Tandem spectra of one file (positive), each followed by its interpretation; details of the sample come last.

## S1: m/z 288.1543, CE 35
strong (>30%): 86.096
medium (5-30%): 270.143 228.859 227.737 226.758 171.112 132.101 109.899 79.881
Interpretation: C12H22N3O5+; most likely C12H21N3O5 as [M+H]+. No structure assigned. Retention 3.2 min.
Fragment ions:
  86.096 C5H12N+
  132.101 C6H14NO2+
  171.112 C8H15N2O2+
  270.143 C12H20N3O4+

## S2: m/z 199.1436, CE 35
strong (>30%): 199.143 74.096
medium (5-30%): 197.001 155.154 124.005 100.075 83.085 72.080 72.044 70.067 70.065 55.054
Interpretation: The ion is C10H19N2O2+. Retention 7.4 min.
Fragment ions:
  55.054 C4H7+
  70.065 C4H8N+
  72.044 C3H6NO+
  72.080 C4H10N+
  74.096 C4H12N+
  83.085 C6H11+
  100.075 C5H10NO+
  155.154 C9H19N2+
  199.143 precursor

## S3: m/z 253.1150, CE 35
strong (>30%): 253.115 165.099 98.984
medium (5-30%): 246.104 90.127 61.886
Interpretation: The ion is C10H18N2NaO4+. Retention 4.2 min.
Fragment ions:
  165.099 C7H14N2NaO+
  253.115 precursor

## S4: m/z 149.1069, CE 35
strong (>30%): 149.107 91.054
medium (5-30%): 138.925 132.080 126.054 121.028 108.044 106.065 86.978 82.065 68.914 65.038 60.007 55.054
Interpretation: The ion is C9H13N2+. Retention 3.4 min.
Fragment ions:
  55.054 C4H7+
  65.038 C5H5+
  82.065 C5H8N+
  91.054 C7H7+
  106.065 C7H8N+
  132.080 C9H10N+
  149.107 precursor
Chance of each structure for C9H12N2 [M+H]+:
  benzyl(ethyl)diazene, CCN=NCc1ccccc1, p=0.05
  7-Methyl-1,2,3,4-tetrahydro-1,8-naphthyridine, Cc1ccc2c(n1)NCCC2, p=0.05
  other, p=0.90

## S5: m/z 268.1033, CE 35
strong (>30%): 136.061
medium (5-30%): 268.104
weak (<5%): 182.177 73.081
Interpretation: The ion is C10H14N5O4+. Retention 5.5 min.
Fragment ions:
  136.061 C5H6N5+
  268.104 precursor
Chance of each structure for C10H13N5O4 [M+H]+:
  2-(hydroxymethyl)-5-(2-imino-1H-purin-9-yl)oxolane-3,4-diol, N=c1nc2c(c[nH]1)ncn2C1OC(CO)C(O)C1O, p=0.20
  Adenosine, Nc1ncnc2c1ncn2C1OC(CO)C(O)C1O, p=0.09
  2-(6-aminopurin-9-yl)-5-methoxyoxolane-3,4-diol, COC1OC(n2cnc3c(N)ncnc32)C(O)C1O, p=0.07
  Nc1nncc2c1ncn2C1OC(CO)C(O)C1O, p=0.06
  other, p=0.58

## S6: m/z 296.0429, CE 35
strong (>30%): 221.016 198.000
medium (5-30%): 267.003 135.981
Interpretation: Not annotated. Retention 4.5 min.

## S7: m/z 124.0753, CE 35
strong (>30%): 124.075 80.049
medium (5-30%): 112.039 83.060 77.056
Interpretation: The ion is C7H10NO+. Retention 5.6 min.
Fragment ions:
  80.049 C5H6N+
  124.075 precursor
Chance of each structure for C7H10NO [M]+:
  2-pyridin-1-ium-1-ylethanol, OCC[n+]1ccccc1, p=0.21
  other, p=0.79

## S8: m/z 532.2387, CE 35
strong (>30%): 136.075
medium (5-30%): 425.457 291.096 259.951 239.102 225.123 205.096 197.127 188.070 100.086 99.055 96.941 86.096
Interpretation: C25H34N5O8+; most likely C25H33N5O8 as [M+H]+. No structure assigned. Retention 4.4 min.
Fragment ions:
  86.096 C5H12N+
  99.055 C4H7N2O+
  100.086 C4H10N3+
  136.075 C8H10NO+
  188.070 C11H10NO2+
  197.127 C10H17N2O2+
  205.096 C11H13N2O2+
  225.123 C11H17N2O3+
  239.102 C11H15N2O4+
  291.096 C14H15N2O5+
Chance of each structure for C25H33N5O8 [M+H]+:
  C=C(NC(=O)C(CC(C)C)NC(=O)C1CCC(=O)N1)C(=O)NC(Cc1ccc(O)cc1)C(=O)NCC(=O)O (in silico), p=0.09
  C=C(NC(=O)C(NC(=O)C1CCC(=O)N1)C(C)CC)C(=O)NC(Cc1ccc(O)cc1)C(=O)NCC(=O)O (in silico), p=0.08
  other, p=0.83

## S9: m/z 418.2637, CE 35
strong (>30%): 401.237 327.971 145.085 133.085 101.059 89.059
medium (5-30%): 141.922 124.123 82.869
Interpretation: C17H40NO10+; most likely C17H36O10 as [M+NH4]+. No structure assigned. Retention 3.0 min.
Fragment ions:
  89.059 C4H9O2+
  101.059 C5H9O2+
  133.085 C6H13O3+
  145.085 C7H13O3+
  401.237 C17H37O10+
Chance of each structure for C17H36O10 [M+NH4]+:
  OCCOCCOCCOCCOCC(O)COCCOCCOCCO (in silico), p=0.14
  other, p=0.86

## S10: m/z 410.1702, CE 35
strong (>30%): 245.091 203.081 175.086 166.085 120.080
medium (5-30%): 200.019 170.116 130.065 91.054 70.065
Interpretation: C22H24N3O5+; most likely C22H23N3O5 as [M+H]+. No structure assigned. Likely class: Carboxylic acids and derivatives. Retention 3.2 min.
Fragment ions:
  70.065 C4H8N+
  91.054 C7H7+
  120.080 C8H10N+
  130.065 C9H8N+
  166.085 C9H12NO2+
  170.116 C9H16NO2+
  175.086 C10H11N2O+
  203.081 C11H11N2O2+
  245.091 C13H13N2O3+
Chance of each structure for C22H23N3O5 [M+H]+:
  O=C(CC1NC(=O)C(Cc2ccccc2)NC1=O)NC(Cc1ccccc1)C(=O)O (in silico), p=0.17
  other, p=0.83

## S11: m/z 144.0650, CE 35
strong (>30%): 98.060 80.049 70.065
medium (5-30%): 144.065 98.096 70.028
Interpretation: The ion is C6H10NO3+. Likely class: Carboxylic acids and derivatives. Retention 4.3 min.
Fragment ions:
  70.028 C3H4NO+
  70.065 C4H8N+
  80.049 C5H6N+
  98.060 C5H8NO+
  144.065 precursor

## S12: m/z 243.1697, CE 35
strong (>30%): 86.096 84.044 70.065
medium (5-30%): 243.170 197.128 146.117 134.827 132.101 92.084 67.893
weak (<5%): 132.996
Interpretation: C12H23N2O3+; most likely C12H22N2O3 as [M+H]+. No structure assigned. Likely class: Carboxylic acids and derivatives. Retention 3.1 min.
Fragment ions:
  70.065 C4H8N+
  84.044 C4H6NO+
  86.096 C5H12N+
  132.101 C6H14NO2+
  146.117 C7H16NO2+
  197.128 C10H17N2O2+
  243.170 precursor

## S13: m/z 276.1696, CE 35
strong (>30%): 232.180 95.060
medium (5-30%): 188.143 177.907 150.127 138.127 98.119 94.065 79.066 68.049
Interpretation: The ion is C15H22N3O2+. Retention 3.5 min.
Fragment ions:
  68.049 C4H6N+
  94.065 C6H8N+
  95.060 C5H7N2+
  138.127 C9H16N+
  150.127 C10H16N+
  188.143 C13H18N+
  232.180 C14H22N3+
Chance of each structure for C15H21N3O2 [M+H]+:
  CCCCCc1cccn1C(Cc1cnc[nH]1)C(=O)O (in silico), p=0.12
  other, p=0.88

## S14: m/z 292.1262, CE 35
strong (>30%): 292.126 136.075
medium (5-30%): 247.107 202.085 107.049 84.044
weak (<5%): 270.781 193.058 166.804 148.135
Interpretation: C12H19N3NaO4+; most likely C12H19N3O4 as [M+Na]+. No structure assigned. This ion alone may not settle the call. Retention 4.2 min.
Fragment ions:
  84.044 C4H6NO+
  107.049 C7H7O+
  136.075 C8H10NO+
  193.058 C7H10N2NaO3+
  202.085 C12H12NO2+
  292.126 precursor

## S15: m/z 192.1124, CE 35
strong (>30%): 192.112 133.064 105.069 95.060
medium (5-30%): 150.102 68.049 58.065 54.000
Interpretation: The ion is C10H14N3O+. Retention 4.8 min.
Fragment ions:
  58.065 C3H8N+
  68.049 C4H6N+
  95.060 C5H7N2+
  105.069 C8H9+
  133.064 C9H9O+
  150.102 C8H12N3+
  192.112 precursor

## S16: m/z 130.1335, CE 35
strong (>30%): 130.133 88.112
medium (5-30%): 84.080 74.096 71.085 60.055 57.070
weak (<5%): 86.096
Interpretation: C6H16N3+; most likely C6H15N3 as [M+H]+. No structure assigned. Likely class: Organonitrogen compounds. Retention 3.2 min.
Fragment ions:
  57.070 C4H9+
  71.085 C5H11+
  74.096 C4H12N+
  84.080 C5H10N+
  86.096 C5H12N+
  88.112 C5H14N+
  130.133 precursor
Chance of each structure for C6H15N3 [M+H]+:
  2-pentylguanidine, CCCCCN=C(N)N, p=0.06
  2-(3-methylbutyl)guanidine, CC(C)CCN=C(N)N, p=0.05
  other, p=0.89

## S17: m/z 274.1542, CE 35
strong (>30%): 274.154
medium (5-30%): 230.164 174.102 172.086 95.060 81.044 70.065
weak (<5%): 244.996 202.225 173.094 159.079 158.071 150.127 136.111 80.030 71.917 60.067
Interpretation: The ion is C15H20N3O2+. Retention 3.1 min.
Fragment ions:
  70.065 C4H8N+
  81.044 C4H5N2+
  95.060 C5H7N2+
  136.111 C9H14N+
  150.127 C10H16N+
  158.071 C9H8N3+
  159.079 C9H9N3+•
  172.086 C10H10N3+
  173.094 C10H11N3+•
  174.102 C10H12N3+
  230.164 C14H20N3+
  274.154 precursor

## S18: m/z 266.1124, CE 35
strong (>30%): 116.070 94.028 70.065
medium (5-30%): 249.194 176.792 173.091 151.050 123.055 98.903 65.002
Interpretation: C12H16N3O4+; most likely C12H15N3O4 as [M+H]+. No structure assigned. Retention 3.6 min.
Fragment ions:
  65.002 C4HO+
  70.065 C4H8N+
  94.028 C5H4NO+
  116.070 C5H10NO2+
  123.055 C6H7N2O+
  151.050 C7H7N2O2+
  173.091 C7H13N2O3+
Chance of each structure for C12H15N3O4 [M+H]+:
  O=C(NCC(=O)N1CCCC1C(=O)O)c1ccc[nH]1 (in silico), p=0.21
  other, p=0.79

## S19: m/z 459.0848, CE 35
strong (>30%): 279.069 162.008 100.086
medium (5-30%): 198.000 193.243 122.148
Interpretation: No confident match or formula. Retention 4.5 min.

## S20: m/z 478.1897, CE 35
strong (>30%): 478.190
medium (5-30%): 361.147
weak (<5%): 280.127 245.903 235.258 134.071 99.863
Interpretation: Not annotated. Retention 5.1 min.

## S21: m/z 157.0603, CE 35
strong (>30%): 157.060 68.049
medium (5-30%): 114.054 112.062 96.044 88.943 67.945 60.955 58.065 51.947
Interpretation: C6H9N2O3+; most likely C6H8N2O3 as [M+H]+. No structure assigned. Retention 4.5 min.
Fragment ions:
  58.065 C3H8N+
  68.049 C4H6N+
  96.044 C5H6NO+
  114.054 C5H8NO2+
  157.060 precursor
Chance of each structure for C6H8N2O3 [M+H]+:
  2-(2-amino-4-methyl-1,3-oxazol-5-yl)acetic acid, Cc1nc(N)oc1CC(=O)O, p=0.48
  CC1=NC(=O)NC(C(=O)O)C1 (in silico), p=0.03
  other, p=0.49

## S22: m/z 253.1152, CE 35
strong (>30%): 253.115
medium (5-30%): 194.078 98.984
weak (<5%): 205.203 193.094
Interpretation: The ion is C10H18N2NaO4+. Retention 3.7 min.
Fragment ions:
  193.094 C8H14N2NaO2+
  194.078 C8H13NNaO3+
  253.115 precursor
Chance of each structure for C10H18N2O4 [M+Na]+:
  2-(2-acetyloxypropan-2-yldiazenyl)propan-2-yl acetate, CC(=O)OC(C)(C)N=NC(C)(C)OC(C)=O, p=0.15
  other, p=0.85

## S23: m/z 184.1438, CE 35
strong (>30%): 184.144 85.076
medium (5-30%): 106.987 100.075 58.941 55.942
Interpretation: C9H18N3O+; most likely C9H17N3O as [M+H]+. No structure assigned. Retention 6.3 min.
Fragment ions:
  85.076 C4H9N2+
  100.075 C5H10NO+
  184.144 precursor

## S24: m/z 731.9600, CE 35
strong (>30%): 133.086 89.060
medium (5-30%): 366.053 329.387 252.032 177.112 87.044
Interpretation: Unassigned. Retention 5.5 min.

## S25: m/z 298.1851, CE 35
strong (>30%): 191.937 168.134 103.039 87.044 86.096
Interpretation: The ion is C12H28NO7+. Retention 3.3 min.
Fragment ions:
  86.096 C5H12N+
  87.044 C4H7O2+
  103.039 C4H7O3+

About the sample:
Sample origin: Homo sapiens
Acquired on: Obitrap ID-X Tribrid
Clinical group: deceased body donor
Decomposition stage: Fresh
Method: HILIC, positive ESI, metabolomics
Material: tibial bone
Time: 2-10 days (fresh, pre-placement)
Data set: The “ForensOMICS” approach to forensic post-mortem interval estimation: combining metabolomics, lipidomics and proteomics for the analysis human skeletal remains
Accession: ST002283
